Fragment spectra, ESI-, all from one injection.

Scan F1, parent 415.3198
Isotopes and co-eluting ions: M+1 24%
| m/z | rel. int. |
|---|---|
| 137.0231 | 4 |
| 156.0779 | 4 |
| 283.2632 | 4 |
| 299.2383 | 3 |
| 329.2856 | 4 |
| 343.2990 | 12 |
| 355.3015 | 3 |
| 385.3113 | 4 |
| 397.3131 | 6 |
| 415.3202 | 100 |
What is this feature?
Ion formula C27H43O3-; adduct and structure open. Confidence 0.94. Retention time: 3.0 min. Collision energy 20.
Peaks:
- 415.3202 C27H43O3- precursor
- 385.3113 C26H41O2- (CH2O lost)
- 343.2990 C24H39O- (C3H4O2 lost)
- 329.2856 C23H37O- (C4H6O2 lost)
- 299.2383 C21H31O-
- 283.2632 C18H35O2-

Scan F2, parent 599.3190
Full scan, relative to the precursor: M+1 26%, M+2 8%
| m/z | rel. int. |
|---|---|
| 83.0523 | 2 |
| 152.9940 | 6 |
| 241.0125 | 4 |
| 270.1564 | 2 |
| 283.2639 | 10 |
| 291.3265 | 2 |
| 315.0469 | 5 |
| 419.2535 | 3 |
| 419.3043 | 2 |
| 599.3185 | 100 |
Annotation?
[M-H]- of LPI 18:0, C27H53O12P (rule-based lipid annotation). Retention time: 2.9 min. Collision energy 20.
Peaks:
- 599.3185 C27H52O12P- precursor
- 315.0469 C9H16O10P-
- 283.2639 C18H35O2-
- 241.0125 C6H10O8P-

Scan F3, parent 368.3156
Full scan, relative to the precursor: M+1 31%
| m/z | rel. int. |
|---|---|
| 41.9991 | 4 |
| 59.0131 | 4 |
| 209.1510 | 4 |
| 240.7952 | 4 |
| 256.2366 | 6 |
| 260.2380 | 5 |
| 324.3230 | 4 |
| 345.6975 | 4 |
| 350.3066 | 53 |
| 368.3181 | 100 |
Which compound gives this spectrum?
Ion formula C22H42NO3-; adduct and structure open. Confidence 0.91. Retention time: 3.0 min. Collision energy 20.
Peaks:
- 368.3181 C22H42NO3- precursor
- 350.3066 C22H40NO2- (H2O lost)
- 59.0131 C2H3O2-
- 41.9991 CNO-

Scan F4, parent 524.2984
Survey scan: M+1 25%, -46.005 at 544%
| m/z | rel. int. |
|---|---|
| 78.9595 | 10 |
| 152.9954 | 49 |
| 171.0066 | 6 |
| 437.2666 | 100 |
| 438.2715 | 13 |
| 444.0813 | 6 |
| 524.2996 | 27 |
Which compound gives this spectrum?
Ion formula C24H47NO9P-; adduct and structure open. Likely class: Glycerophospholipids. Confidence 1.00. Retention time: 2.9 min. Collision energy 20.
Peaks:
- 524.2996 C24H47NO9P- precursor
- 437.2666 C21H42O7P- (C3H5NO2 lost)
- 171.0066 C3H8O6P-
- 152.9954 C3H6O5P-
- 78.9595 O3P-

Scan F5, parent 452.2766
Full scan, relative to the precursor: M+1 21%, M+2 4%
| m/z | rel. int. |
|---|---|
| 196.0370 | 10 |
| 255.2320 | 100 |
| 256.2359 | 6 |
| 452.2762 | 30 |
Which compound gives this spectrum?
Lipid: LPE 16:0 (C21H44NO7P, [M-H]-). Retention time: 2.7 min. Collision energy 20.
Peaks:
- 452.2762 C21H43NO7P- precursor
- 255.2320 C16H31O2-
- 196.0370 C5H11NO5P-

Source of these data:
Study organism: Mesocricetus auratus
Instrument: Agilent 6545 QTOF
This injection: material: Brain; chromatography: Reversed phase; Agilent InfinityLab Poroshell 120 EC-C18 (100 x 3mm,2.7um)
Data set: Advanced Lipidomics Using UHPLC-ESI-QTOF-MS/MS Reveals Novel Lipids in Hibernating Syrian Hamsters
